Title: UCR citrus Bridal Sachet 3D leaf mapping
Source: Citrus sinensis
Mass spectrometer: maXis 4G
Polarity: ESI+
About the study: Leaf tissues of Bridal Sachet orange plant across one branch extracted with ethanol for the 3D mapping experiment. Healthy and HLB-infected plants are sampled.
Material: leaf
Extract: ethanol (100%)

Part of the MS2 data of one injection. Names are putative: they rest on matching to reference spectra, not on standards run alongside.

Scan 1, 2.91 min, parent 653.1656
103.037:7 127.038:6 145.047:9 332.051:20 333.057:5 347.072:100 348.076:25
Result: Ion formula C29H33O17+; adduct and structure open. (p = 1.00).
Annotated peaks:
- m/z 127.038 C6H7O3+

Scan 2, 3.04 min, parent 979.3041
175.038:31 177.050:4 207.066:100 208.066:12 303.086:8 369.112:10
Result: Ion formula C45H55O24+; adduct and structure open. (p = 0.99).
Annotated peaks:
- m/z 369.112 C24H17O4+
- m/z 303.086 C16H15O6+
- m/z 207.066 C11H11O4+
- m/z 175.038 C10H7O3+

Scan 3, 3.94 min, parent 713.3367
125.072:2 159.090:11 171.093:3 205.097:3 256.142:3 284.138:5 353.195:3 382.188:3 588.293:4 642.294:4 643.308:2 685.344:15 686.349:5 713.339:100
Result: C37H45N8O7+; most likely C37H44N8O7 as [M+H]+. No structure assigned. (p = 0.92).
Structure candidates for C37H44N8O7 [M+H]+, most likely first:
- CC1NC(=O)CNC(=O)CNC(=O)C(Cc2ccccc2)NC(=O)C(Cc2c[nH]c3ccccc23)NC(=O)C2CCCN2C(=O)C2CCCN2C1=O (in silico) 21%
- not listed 79%
Annotated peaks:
- m/z 713.339 C37H45N8O7+ (precursor)
- m/z 685.344 C36H45N8O6+ (loss of CO)
- m/z 642.294 C35H40N5O7+ (loss of C2H5N3)
- m/z 284.138 C16H18N3O2+
- m/z 205.097 C11H13N2O2+
- m/z 171.093 C11H11N2+
- m/z 159.090 C10H11N2+
- m/z 125.072 C6H9N2O+

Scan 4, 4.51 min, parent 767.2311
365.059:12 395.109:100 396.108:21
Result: Ion formula C40H40NaO14+; adduct and structure open. (p = 1.00)

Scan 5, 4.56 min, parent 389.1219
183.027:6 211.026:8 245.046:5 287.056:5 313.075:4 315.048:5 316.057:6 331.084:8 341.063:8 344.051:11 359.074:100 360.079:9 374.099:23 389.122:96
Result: C20H21O8+; most likely C20H20O8 as [M+H]+. No structure assigned. (p = 0.96).
Annotated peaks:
- m/z 389.122 C20H21O8+ (precursor)
- m/z 359.074 C18H15O8+ (loss of C2H6)
- m/z 341.063 C18H13O7+ (loss of C2H8O)
- m/z 315.048 C16H11O7+ (loss of C4H10O)
- m/z 287.056 C15H11O6+
- m/z 245.046 C13H9O5+
- m/z 183.027 C8H7O5+

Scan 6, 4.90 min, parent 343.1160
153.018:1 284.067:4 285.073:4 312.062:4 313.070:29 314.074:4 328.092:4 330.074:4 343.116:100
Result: Formula C19H18O6, ion [M+H]+. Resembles 6-Demethoxytangeretin (COc1ccc(-c2cc(=O)c3c(OC)cc(OC)c(OC)c3o2)cc1) but not peak for peak; possibly an isomer.
Annotated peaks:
- m/z 343.116 C19H19O6+ (precursor)
- m/z 313.070 C17H13O6+ (loss of C2H6)
- m/z 285.073 C16H13O5+ (loss of C3H6O)
- m/z 153.018 C7H5O4+

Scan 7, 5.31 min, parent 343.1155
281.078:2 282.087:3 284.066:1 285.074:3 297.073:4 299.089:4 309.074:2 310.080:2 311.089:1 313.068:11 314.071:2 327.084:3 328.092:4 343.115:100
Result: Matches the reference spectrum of Scutellarein tetramethyl ether. Formula C19H18O6, ion [M+H]+, structure c1(=O)cc(-c2ccc(OC)cc2)oc2cc(OC)c(OC)c(OC)c12.
Annotated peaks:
- m/z 343.115 C19H19O6+ (precursor)
- m/z 327.084 C18H15O6+ (loss of CH4)
- m/z 313.068 C17H13O6+ (loss of C2H6)
- m/z 311.089 C18H15O5+ (loss of CH4O)
- m/z 309.074 C18H13O5+ (loss of CH6O)
- m/z 299.089 C17H15O5+ (loss of C2H4O)
- m/z 297.073 C17H13O5+ (loss of C2H6O)
- m/z 285.074 C16H13O5+ (loss of C3H6O)
- m/z 281.078 C17H13O4+ (loss of C2H6O2)

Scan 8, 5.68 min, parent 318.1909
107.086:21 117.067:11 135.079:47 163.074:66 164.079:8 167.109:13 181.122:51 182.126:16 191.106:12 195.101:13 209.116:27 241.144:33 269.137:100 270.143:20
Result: C15H28NO6+; most likely C15H24O6 as [M+NH4]+. No structure assigned. (p = 0.95).
Annotated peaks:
- m/z 269.137 C14H21O5+ (loss of CH7NO)
- m/z 241.144 C13H21O4+ (loss of C2H7NO2)
- m/z 209.116 C12H17O3+
- m/z 191.106 C12H15O2+
- m/z 181.122 C11H17O2+
- m/z 163.074 C10H11O2+
- m/z 135.079 C9H11O+
- m/z 107.086 C8H11+

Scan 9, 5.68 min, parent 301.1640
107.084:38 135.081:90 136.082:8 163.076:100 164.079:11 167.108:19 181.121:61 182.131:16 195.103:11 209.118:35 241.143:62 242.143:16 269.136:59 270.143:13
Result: C15H25O6+; most likely C15H24O6 as [M+H]+. No structure assigned. (p = 0.96).
Annotated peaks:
- m/z 269.136 C14H21O5+ (loss of CH4O)
- m/z 241.143 C13H21O4+ (loss of C2H4O2)
- m/z 209.118 C12H17O3+ (loss of C3H8O3)
- m/z 195.103 C11H15O3+
- m/z 181.121 C11H17O2+
- m/z 167.108 C10H15O2+
- m/z 163.076 C10H11O2+
- m/z 135.081 C9H11O+
- m/z 107.084 C8H11+

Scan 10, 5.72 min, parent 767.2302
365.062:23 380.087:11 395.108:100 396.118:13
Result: Ion formula C40H40NaO14+; adduct and structure open. Likely class: Flavonoids. (p = 1.00)

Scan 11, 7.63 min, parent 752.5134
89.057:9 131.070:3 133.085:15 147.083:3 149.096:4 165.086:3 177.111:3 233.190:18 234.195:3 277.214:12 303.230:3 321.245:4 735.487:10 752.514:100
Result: Ion formula C38H74NO13+; adduct and structure open. (p = 0.99).
Annotated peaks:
- m/z 752.514 C38H74NO13+ (precursor)
- m/z 735.487 C38H71O13+ (loss of NH3)
- m/z 303.230 C20H31O2+
- m/z 277.214 C18H29O2+
- m/z 233.190 C16H25O+
- m/z 177.111 C8H17O4+
- m/z 149.096 C10H13O+
- m/z 133.085 C6H13O3+
- m/z 131.070 C6H11O3+

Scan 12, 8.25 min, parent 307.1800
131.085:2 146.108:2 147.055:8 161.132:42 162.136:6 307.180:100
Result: Ion formula C20H23N2O+; adduct and structure open. (p = 1.00).
Annotated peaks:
- m/z 307.180 C20H23N2O+ (precursor)
- m/z 161.132 C12H17+
- m/z 147.055 C8H7N2O+
- m/z 131.085 C10H11+

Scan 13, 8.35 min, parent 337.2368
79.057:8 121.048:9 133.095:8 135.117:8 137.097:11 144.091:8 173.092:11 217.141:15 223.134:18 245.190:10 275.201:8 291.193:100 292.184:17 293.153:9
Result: Ion formula C20H33O4+; adduct and structure open. (p = 0.97).
Structure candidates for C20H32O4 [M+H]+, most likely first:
- 4-(11-ethoxyundecoxy)benzoic acid, CCOCCCCCCCCCCCOc1ccc(C(=O)O)cc1 7%
- CCCCC(CC(=O)C1OC2CC3C1CC2C3(C)C)C(=O)OCC 3%
- not listed 90%
Annotated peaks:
- m/z 291.193 C18H27O3+ (loss of C2H6O)
- m/z 275.201 C18H27O2+ (loss of C2H6O2)
- m/z 245.190 C17H25O+ (loss of C3H8O3)
- m/z 223.134 C13H19O3+
- m/z 217.141 C11H21O4+
- m/z 137.097 C9H13O+
- m/z 135.117 C10H15+
- m/z 121.048 C4H9O4+

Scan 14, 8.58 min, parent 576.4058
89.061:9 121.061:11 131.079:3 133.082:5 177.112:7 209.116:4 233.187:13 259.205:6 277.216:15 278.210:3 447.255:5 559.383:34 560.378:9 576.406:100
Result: Ion formula C30H58NO9+; adduct and structure open. (p = 0.99).
Annotated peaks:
- m/z 576.406 C30H58NO9+ (precursor)
- m/z 560.378 C29H54NO9+ (loss of CH4)
- m/z 559.383 C30H55O9+ (loss of NH3)
- m/z 447.255 C22H39O9+
- m/z 278.210 C17H28NO2+
- m/z 277.216 C18H29O2+
- m/z 259.205 C18H27O+
- m/z 233.187 C16H25O+
- m/z 209.116 C12H17O3+
- m/z 177.112 C8H17O4+
- m/z 89.061 C4H9O2+

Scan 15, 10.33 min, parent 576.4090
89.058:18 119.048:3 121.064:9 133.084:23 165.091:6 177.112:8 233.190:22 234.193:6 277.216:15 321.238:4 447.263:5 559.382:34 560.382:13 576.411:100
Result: Ion formula C30H58NO9+; adduct and structure open. (p = 1.00).
Annotated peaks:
- m/z 576.411 C30H58NO9+ (precursor)
- m/z 560.382 C29H54NO9+ (loss of CH4)
- m/z 559.382 C30H55O9+ (loss of NH3)
- m/z 277.216 C18H29O2+
- m/z 233.190 C16H25O+
- m/z 177.112 C8H17O4+
- m/z 165.091 C10H13O2+
- m/z 133.084 C6H13O3+
- m/z 121.064 C8H9O+
- m/z 119.048 C8H7O+

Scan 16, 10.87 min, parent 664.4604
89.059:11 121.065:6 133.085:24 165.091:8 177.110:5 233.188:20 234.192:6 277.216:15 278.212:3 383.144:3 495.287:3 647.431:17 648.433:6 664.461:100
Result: Ion formula C34H66NO11+; adduct and structure open. (p = 0.99).
Annotated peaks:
- m/z 664.461 C34H66NO11+ (precursor)
- m/z 647.431 C34H63O11+ (loss of NH3)
- m/z 278.212 C17H28NO2+
- m/z 277.216 C18H29O2+
- m/z 233.188 C16H25O+
- m/z 165.091 C10H13O2+
- m/z 133.085 C6H13O3+
- m/z 121.065 C8H9O+
- m/z 89.059 C4H9O2+

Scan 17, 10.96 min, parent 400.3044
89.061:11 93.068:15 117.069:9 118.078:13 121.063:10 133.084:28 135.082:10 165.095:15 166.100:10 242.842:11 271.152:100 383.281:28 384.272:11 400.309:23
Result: Ion formula C22H42NO5+; adduct and structure open. (p = 0.94).
Annotated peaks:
- m/z 400.309 C22H42NO5+ (precursor)
- m/z 384.272 C21H38NO5+ (loss of CH4)
- m/z 383.281 C22H39O5+ (loss of NH3)
- m/z 271.152 C14H23O5+
- m/z 121.063 C8H9O+
- m/z 117.069 C9H9+
- m/z 93.068 C7H9+

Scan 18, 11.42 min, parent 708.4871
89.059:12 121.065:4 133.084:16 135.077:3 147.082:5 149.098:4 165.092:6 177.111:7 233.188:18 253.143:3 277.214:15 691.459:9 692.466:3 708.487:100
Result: C36H70NO12+; most likely C36H66O12 as [M+NH4]+. No structure assigned. (p = 0.93).
Structure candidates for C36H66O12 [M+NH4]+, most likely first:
- Octoxynol-11, CC(C)(C)CC(C)(C)c1ccc(OCCOCCOCCOCCOCCOCCOCCOCCOCCOCCOCCO)cc1 51%
- CCCCCCCCc1ccc(OCCOCCOCCOCCOCCOCCOCCOCCOCCOCCOCCO)cc1 11%
- not listed 38%
Annotated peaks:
- m/z 708.487 C36H70NO12+ (precursor)
- m/z 691.459 C36H67O12+ (loss of NH3)
- m/z 277.214 C18H29O2+
- m/z 253.143 C14H21O4+
- m/z 233.188 C16H25O+
- m/z 177.111 C8H17O4+
- m/z 121.065 C8H9O+
- m/z 89.059 C4H9O2+

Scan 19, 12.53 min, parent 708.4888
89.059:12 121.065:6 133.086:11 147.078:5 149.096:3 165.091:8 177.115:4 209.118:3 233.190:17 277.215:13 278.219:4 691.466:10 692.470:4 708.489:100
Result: Ion formula C36H70NO12+; adduct and structure open. (p = 0.98).
Annotated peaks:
- m/z 708.489 C36H70NO12+ (precursor)
- m/z 691.466 C36H67O12+ (loss of NH3)
- m/z 277.215 C18H29O2+
- m/z 233.190 C16H25O+
- m/z 209.118 C12H17O3+
- m/z 165.091 C10H13O2+
- m/z 149.096 C10H13O+
- m/z 133.086 C6H13O3+
- m/z 121.065 C8H9O+
- m/z 89.059 C4H9O2+
